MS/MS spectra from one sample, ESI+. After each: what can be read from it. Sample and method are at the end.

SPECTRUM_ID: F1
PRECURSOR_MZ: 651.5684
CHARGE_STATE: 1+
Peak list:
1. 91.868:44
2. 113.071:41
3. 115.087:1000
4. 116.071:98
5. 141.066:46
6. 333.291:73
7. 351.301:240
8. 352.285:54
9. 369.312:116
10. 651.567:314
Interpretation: Ion C39H75N2O5+, likely [M+H]+ of C39H74N2O5; structure open. Likely class: Carboxylic acids and derivatives. tR 658 s.
Ranked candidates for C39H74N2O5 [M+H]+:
- CCCCCCCCC=CCCCCCCCC(=O)OC(CCCCCCCCCCCCC)CC(=O)NC(CCCN)C(=O)O (in silico) (0.09)
- CCCCCCCCC=CCCCCCCCC(=O)OC(CCCCCCCC)CCCCCCC(=O)NC(CCCN)C(=O)O (0.07)
- something else (0.84)
Peak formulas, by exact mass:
- 651.567 = C39H75N2O5+ precursor
- 369.312 = C21H41N2O3+
- 352.285 = C21H38NO3+
- 351.301 = C21H39N2O2+
- 333.291 = C21H37N2O+
- 141.066 = C6H9N2O2+
- 116.071 = C5H10NO2+
- 115.087 = C5H11N2O+
- 113.071 = C5H9N2O+

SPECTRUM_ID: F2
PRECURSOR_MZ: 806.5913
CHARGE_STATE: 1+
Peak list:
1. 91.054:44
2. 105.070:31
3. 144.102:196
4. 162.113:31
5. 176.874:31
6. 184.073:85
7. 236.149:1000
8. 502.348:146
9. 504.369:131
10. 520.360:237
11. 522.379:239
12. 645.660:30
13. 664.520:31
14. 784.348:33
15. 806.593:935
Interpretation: Lipid: DGTS 40:9 (C50H79NO7, [M+H]+). Only the total of carbons and double bonds is known. tR 605 s.
Peak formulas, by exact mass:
- 806.593 = C50H80NO7+ precursor
- 522.379 = C30H52NO6+
- 504.369 = C30H50NO5+
- 236.149 = C10H22NO5+
- 144.102 = C7H14NO2+
- 91.054 = C7H7+

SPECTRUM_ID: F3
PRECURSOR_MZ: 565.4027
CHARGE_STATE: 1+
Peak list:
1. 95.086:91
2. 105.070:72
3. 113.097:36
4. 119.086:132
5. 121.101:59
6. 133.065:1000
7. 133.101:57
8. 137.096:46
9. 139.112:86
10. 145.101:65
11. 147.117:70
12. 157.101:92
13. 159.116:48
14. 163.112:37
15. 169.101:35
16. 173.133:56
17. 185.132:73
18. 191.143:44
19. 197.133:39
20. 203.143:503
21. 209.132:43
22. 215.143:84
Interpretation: Level 2: Canthaxanthin (Euglenanone) | C40H52O2 | [M+H]+ | CC(C=CC=C(C)C=CC1=C(C)C(=O)CCC1(C)C)=CC=CC=C(C)C=CC=C(C)C=CC1=C(C)C(=O)CCC1(C)C. tR 604 s.
Peak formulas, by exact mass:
- 215.143 = C15H19O+
- 209.132 = C16H17+
- 203.143 = C14H19O+
- 197.133 = C15H17+
- 191.143 = C13H19O+
- 185.132 = C14H17+
- 173.133 = C13H17+
- 169.101 = C13H13+
- 163.112 = C11H15O+
- 159.116 = C12H15+
- 157.101 = C12H13+
- 147.117 = C11H15+
- 145.101 = C11H13+
- 139.112 = C9H15O+
- 137.096 = C9H13O+
- 133.101 = C10H13+
- 133.065 = C9H9O+
- 121.101 = C9H13+
- 119.086 = C9H11+
- 113.097 = C7H13O+
- 105.070 = C8H9+
- 95.086 = C7H11+

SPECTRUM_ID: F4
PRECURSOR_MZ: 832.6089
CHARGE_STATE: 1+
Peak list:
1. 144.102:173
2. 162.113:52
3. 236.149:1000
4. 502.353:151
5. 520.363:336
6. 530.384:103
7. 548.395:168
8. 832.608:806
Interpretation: [M+H]+ of DGTS 42:10, C52H81NO7 (rule-based lipid annotation). tR 614 s.
Peak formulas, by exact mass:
- 832.608 = C52H82NO7+ precursor
- 548.395 = C32H54NO6+
- 530.384 = C32H52NO5+
- 520.363 = C30H50NO6+
- 502.353 = C30H48NO5+
- 236.149 = C10H22NO5+
- 162.113 = C7H16NO3+
- 144.102 = C7H14NO2+

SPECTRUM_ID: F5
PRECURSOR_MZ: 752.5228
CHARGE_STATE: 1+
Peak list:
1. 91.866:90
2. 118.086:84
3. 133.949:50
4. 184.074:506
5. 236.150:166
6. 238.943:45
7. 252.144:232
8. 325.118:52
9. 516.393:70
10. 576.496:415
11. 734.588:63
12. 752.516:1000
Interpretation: Level 3: PC 34:5 | C42H74NO8P | [M+H]+. tR 538 s.
Peak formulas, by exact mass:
- 752.516 = C42H75NO8P+ precursor
- 236.150 = C10H22NO5+
- 184.074 = C5H15NO4P+
- 118.086 = C5H12NO2+

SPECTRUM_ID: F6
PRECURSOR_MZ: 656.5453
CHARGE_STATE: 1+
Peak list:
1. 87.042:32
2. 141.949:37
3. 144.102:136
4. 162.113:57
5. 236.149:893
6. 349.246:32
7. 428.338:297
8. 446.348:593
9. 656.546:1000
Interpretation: [M+H]+ of DGTS 28:0, C38H73NO7 (rule-based lipid annotation). tR 659 s.
Peak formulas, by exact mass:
- 656.546 = C38H74NO7+ precursor
- 446.348 = C24H48NO6+
- 428.338 = C24H46NO5+
- 236.149 = C10H22NO5+
- 162.113 = C7H16NO3+
- 144.102 = C7H14NO2+

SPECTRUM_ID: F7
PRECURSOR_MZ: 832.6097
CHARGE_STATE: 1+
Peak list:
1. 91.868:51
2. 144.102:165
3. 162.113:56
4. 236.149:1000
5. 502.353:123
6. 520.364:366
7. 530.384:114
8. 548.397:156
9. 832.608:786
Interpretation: [M+H]+ of DGTS 42:10, C52H81NO7 (rule-based lipid annotation). tR 619 s.
Peak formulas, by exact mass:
- 832.608 = C52H82NO7+ precursor
- 548.397 = C32H54NO6+
- 530.384 = C32H52NO5+
- 520.364 = C30H50NO6+
- 502.353 = C30H48NO5+
- 236.149 = C10H22NO5+
- 162.113 = C7H16NO3+
- 144.102 = C7H14NO2+

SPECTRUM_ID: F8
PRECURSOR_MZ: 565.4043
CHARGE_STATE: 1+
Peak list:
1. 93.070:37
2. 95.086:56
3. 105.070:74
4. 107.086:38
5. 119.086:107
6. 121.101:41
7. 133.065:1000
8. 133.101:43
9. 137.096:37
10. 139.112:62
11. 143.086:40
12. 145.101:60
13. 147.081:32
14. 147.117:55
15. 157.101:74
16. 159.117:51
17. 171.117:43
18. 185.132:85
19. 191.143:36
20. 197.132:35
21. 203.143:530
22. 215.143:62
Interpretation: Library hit: Canthaxanthin (Euglenanone); C40H52O2; [M+H]+; CC(C=CC=C(C)C=CC1=C(C)C(=O)CCC1(C)C)=CC=CC=C(C)C=CC=C(C)C=CC1=C(C)C(=O)CCC1(C)C. tR 599 s.
Peak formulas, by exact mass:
- 215.143 = C15H19O+
- 203.143 = C14H19O+
- 197.132 = C15H17+
- 191.143 = C13H19O+
- 185.132 = C14H17+
- 171.117 = C13H15+
- 159.117 = C12H15+
- 157.101 = C12H13+
- 147.117 = C11H15+
- 147.081 = C10H11O+
- 145.101 = C11H13+
- 143.086 = C11H11+
- 139.112 = C9H15O+
- 137.096 = C9H13O+
- 133.101 = C10H13+
- 133.065 = C9H9O+
- 121.101 = C9H13+
- 119.086 = C9H11+
- 107.086 = C8H11+
- 105.070 = C8H9+
- 95.086 = C7H11+
- 93.070 = C7H9+

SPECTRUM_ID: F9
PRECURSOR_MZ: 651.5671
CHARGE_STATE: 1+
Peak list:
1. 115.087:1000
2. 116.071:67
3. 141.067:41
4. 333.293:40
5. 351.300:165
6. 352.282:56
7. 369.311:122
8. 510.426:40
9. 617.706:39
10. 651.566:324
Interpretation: Ion C39H75N2O5+, likely [M+H]+ of C39H74N2O5; structure open. tR 669 s.
Ranked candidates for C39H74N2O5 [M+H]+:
- CCCCCCCCC=CCCCCCCCC(=O)OC(CCCCCCCCCCCCC)CC(=O)NC(CCCN)C(=O)O (in silico) (0.09)
- CCCCCCCCC=CCCCCCCCC(=O)OC(CCCCCCCC)CCCCCCC(=O)NC(CCCN)C(=O)O (0.07)
- something else (0.84)
Peak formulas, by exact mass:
- 651.566 = C39H75N2O5+ precursor
- 369.311 = C21H41N2O3+
- 351.300 = C21H39N2O2+
- 141.067 = C6H9N2O2+
- 116.071 = C5H10NO2+
- 115.087 = C5H11N2O+

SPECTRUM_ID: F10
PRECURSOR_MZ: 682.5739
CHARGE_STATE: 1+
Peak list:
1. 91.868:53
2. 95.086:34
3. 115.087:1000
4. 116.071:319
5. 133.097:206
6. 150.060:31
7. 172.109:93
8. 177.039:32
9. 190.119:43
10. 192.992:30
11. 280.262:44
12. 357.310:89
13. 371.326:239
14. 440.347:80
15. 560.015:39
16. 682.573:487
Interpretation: Ion C39H76N3O6+, likely [M+H]+ of C39H75N3O6; structure open. tR 603 s.
Ranked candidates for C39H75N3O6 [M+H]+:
- CC(C)CCCCCCCCCCCC(=O)OC(CCCCCCCCCCCC(C)C)CC(=O)NCC(=O)NC(CCCN)C(=O)O (in silico) (0.21)
- something else (0.79)
Peak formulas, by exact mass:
- 682.573 = C39H76N3O6+ precursor
- 440.347 = C24H46N3O4+
- 371.326 = C21H43N2O3+
- 357.310 = C20H41N2O3+
- 280.262 = C18H34NO+
- 190.119 = C7H16N3O3+
- 172.109 = C7H14N3O2+
- 133.097 = C5H13N2O2+
- 116.071 = C5H10NO2+
- 115.087 = C5H11N2O+

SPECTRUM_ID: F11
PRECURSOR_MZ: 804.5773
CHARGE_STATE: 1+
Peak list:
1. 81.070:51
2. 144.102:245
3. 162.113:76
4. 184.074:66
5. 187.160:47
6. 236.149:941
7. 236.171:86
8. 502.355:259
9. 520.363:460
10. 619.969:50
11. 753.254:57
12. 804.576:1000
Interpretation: Fragments are those of a DGTS or DGTA betaine lipid. Mass fits DGTS 40:10, C50H77NO7, as [M+H]+. tR 570 s.
Peak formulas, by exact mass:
- 804.576 = C50H78NO7+ precursor
- 520.363 = C30H50NO6+
- 502.355 = C30H48NO5+
- 236.149 = C10H22NO5+
- 162.113 = C7H16NO3+
- 144.102 = C7H14NO2+
- 81.070 = C6H9+

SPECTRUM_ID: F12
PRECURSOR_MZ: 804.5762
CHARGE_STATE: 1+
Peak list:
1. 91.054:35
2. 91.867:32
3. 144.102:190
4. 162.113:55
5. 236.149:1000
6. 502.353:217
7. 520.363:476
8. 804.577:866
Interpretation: Lipid: DGTS 40:10 (C50H77NO7, [M+H]+). Only the total of carbons and double bonds is known. tR 565 s.
Peak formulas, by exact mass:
- 804.577 = C50H78NO7+ precursor
- 520.363 = C30H50NO6+
- 502.353 = C30H48NO5+
- 236.149 = C10H22NO5+
- 162.113 = C7H16NO3+
- 144.102 = C7H14NO2+

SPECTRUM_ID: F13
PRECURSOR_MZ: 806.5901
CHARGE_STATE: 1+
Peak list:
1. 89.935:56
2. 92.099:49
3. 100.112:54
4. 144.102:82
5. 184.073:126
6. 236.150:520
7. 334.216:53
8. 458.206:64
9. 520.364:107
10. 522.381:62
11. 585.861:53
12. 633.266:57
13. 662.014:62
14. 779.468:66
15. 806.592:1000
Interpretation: Fragments are those of a DGTS or DGTA betaine lipid. Mass fits DGTS 40:9, C50H79NO7, as [M+H]+. Sum composition; the individual chains are not resolved. tR 597 s.
Peak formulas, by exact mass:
- 806.592 = C50H80NO7+ precursor
- 522.381 = C30H52NO6+
- 520.364 = C30H50NO6+
- 334.216 = C23H28NO+
- 236.150 = C10H22NO5+
- 144.102 = C7H14NO2+
- 100.112 = C6H14N+

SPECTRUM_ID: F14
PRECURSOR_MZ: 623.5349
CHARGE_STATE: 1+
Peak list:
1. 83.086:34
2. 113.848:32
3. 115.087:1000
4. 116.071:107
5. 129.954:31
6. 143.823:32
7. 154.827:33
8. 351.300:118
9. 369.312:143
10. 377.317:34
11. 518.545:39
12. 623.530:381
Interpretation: Ion C37H71N2O5+, likely [M+H]+ of C37H70N2O5; structure open. tR 573 s.
Ranked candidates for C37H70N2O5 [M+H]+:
- CCCCCCC=CCCCCCCCC(=O)OC(CCCCCCCC)CCCCCCC(=O)NC(CCCN)C(=O)O (0.30)
- CCCCCCC=CCCCCCCCC(=O)OC(CCCCCCC)CCCCCCCC(=O)NC(CCCN)C(=O)O (in silico) (0.06)
- CCCCCCC=CCCCCCCCC(=O)OC(CCCCCCCCCCCCC)CC(=O)NC(CCCN)C(=O)O (in silico) (0.05)
- something else (0.59)
Peak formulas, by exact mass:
- 623.530 = C37H71N2O5+ precursor
- 369.312 = C21H41N2O3+
- 351.300 = C21H39N2O2+
- 116.071 = C5H10NO2+
- 115.087 = C5H11N2O+

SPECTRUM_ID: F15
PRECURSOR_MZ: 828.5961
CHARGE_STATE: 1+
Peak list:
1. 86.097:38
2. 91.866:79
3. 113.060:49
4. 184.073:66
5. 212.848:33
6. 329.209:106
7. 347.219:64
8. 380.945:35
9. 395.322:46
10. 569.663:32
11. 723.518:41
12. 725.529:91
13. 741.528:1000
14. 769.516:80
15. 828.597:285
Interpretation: Not annotated. tR 559 s.

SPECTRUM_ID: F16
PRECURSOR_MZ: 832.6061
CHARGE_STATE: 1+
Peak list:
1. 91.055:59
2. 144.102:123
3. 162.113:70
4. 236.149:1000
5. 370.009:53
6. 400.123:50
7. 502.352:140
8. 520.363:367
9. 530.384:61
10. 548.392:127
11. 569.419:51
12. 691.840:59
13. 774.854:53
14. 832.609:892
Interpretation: Fragments are those of a DGTS or DGTA betaine lipid. Mass fits DGTS 42:10, C52H81NO7, as [M+H]+. tR 624 s.
Peak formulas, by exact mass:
- 832.609 = C52H82NO7+ precursor
- 569.419 = C36H57O5+
- 530.384 = C32H52NO5+
- 520.363 = C30H50NO6+
- 502.352 = C30H48NO5+
- 236.149 = C10H22NO5+
- 162.113 = C7H16NO3+
- 144.102 = C7H14NO2+
- 91.055 = C7H7+

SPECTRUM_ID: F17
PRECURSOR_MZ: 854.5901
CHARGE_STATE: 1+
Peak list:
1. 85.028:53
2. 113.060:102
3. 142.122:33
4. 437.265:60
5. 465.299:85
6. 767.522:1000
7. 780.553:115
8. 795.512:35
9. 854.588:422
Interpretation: Ion formula probably C52H81NNaO7+. tR 614 s.
Peak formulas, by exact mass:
- 854.588 = C52H81NNaO7+ precursor
- 437.265 = C26H38NaO4+
- 113.060 = C6H9O2+
- 85.028 = C4H5O2+

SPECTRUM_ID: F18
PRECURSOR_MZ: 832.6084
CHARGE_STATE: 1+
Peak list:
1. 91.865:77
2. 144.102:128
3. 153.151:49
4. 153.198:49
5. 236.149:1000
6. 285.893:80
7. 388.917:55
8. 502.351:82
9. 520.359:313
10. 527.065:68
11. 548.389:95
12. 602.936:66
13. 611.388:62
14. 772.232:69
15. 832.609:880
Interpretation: DGTS 42:10, C52H81NO7, [M+H]+; DGTS or DGTA betaine lipid by its class-specific fragments. tR 625 s.
Peak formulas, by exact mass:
- 832.609 = C52H82NO7+ precursor
- 502.351 = C30H48NO5+
- 236.149 = C10H22NO5+
- 144.102 = C7H14NO2+

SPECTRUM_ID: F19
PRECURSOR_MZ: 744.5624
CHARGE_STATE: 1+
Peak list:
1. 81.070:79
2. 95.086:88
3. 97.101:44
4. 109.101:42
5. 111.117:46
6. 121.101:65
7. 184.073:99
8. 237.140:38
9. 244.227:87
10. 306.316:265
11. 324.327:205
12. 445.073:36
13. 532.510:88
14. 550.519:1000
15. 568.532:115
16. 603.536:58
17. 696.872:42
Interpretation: Ion formula C41H78NO10+; adduct and structure open. Likely class: Sphingolipids. tR 575 s.
Peak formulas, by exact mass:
- 603.536 = C39H71O4+
- 568.532 = C35H70NO4+
- 550.519 = C35H68NO3+
- 532.510 = C35H66NO2+
- 324.327 = C21H42NO+
- 306.316 = C21H40N+
- 244.227 = C14H30NO2+
- 121.101 = C9H13+
- 111.117 = C8H15+
- 109.101 = C8H13+
- 97.101 = C7H13+
- 95.086 = C7H11+
- 81.070 = C6H9+

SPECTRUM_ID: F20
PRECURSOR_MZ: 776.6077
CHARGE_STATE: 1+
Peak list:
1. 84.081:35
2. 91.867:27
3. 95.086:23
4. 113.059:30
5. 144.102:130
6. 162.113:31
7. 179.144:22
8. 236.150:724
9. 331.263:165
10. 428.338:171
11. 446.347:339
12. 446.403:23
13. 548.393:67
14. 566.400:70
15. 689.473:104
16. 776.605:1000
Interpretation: Unassigned. tR 558 s.

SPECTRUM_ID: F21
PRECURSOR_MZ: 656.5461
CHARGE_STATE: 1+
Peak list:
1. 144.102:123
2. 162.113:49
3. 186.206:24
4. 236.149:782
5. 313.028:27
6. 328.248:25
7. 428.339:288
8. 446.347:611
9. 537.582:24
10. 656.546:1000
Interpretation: DGTS 28:0, C38H73NO7, [M+H]+; DGTS or DGTA betaine lipid by its class-specific fragments. tR 670 s.
Peak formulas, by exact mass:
- 656.546 = C38H74NO7+ precursor
- 446.347 = C24H48NO6+
- 428.339 = C24H46NO5+
- 236.149 = C10H22NO5+
- 162.113 = C7H16NO3+
- 144.102 = C7H14NO2+

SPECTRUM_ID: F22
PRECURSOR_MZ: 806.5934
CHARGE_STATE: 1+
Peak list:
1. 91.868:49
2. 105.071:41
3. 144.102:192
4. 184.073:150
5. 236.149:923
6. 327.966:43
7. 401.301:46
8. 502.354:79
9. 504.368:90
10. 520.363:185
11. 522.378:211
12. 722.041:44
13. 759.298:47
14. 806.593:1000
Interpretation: DGTS or DGTA betaine lipid; DGTS 40:9; C50H79NO7; [M+H]+. Sum composition; the individual chains are not resolved. tR 604 s.
Peak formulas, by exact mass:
- 806.593 = C50H80NO7+ precursor
- 522.378 = C30H52NO6+
- 520.363 = C30H50NO6+
- 504.368 = C30H50NO5+
- 502.354 = C30H48NO5+
- 236.149 = C10H22NO5+
- 144.102 = C7H14NO2+
- 105.071 = C8H9+

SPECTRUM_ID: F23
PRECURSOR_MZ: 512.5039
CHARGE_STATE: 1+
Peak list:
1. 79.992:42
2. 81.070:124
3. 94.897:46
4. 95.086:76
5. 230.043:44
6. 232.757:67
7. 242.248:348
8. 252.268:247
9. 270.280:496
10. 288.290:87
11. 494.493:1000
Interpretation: Ion C32H66NO3+, likely [M+H]+ of C32H65NO3; structure open. Likely class: Sphingolipids. tR 650 s.
Peak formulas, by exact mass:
- 494.493 = C32H64NO2+
- 288.290 = C17H38NO2+
- 270.280 = C17H36NO+
- 252.268 = C17H34N+
- 242.248 = C15H32NO+
- 95.086 = C7H11+
- 81.070 = C6H9+

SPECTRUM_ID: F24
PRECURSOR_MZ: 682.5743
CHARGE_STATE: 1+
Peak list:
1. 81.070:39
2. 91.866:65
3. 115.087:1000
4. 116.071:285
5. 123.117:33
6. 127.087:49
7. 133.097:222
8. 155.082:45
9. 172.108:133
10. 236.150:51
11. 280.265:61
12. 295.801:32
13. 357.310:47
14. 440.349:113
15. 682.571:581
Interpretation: Ion C39H76N3O6+, likely [M+H]+ of C39H75N3O6; structure open. tR 610 s.
Ranked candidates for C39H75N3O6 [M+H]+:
- CC(C)CCCCCCCCCCCC(=O)OC(CCCCCCCCCCCC(C)C)CC(=O)NCC(=O)NC(CCCN)C(=O)O (in silico) (0.21)
- something else (0.79)
Peak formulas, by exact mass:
- 682.571 = C39H76N3O6+ precursor
- 440.349 = C24H46N3O4+
- 357.310 = C20H41N2O3+
- 236.150 = C10H22NO5+
- 172.108 = C7H14N3O2+
- 155.082 = C7H11N2O2+
- 133.097 = C5H13N2O2+
- 127.087 = C6H11N2O+
- 116.071 = C5H10NO2+
- 115.087 = C5H11N2O+

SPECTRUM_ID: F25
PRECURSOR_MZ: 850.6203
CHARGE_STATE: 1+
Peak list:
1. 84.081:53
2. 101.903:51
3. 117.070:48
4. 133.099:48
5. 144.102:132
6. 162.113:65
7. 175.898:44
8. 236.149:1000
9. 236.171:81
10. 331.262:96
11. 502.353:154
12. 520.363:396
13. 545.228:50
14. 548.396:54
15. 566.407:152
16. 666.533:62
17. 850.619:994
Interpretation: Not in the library, but it fragments like DGTS 40:9 offset by +44.0262 = +C2H4O. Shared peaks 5, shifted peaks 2. Formula C52H83NO8, [M+H]+. The scaffold is a hypothesis. tR 531 s.
Peak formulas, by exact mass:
- 850.619 = C52H84NO8+ precursor
- 566.407 = C32H56NO7+
- 548.396 = C32H54NO6+
- 520.363 = C30H50NO6+
- 502.353 = C30H48NO5+
- 236.149 = C10H22NO5+
- 162.113 = C7H16NO3+
- 144.102 = C7H14NO2+

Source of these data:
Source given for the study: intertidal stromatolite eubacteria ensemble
Mass spectrometer: Q Exactive
Preparation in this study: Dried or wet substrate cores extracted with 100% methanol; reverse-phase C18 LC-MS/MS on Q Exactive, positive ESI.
Time: day 1
Core depth: bottom
Setting: Lower of pool
Material: stromatolite substrate core
Extract: methanol (100%)
Method: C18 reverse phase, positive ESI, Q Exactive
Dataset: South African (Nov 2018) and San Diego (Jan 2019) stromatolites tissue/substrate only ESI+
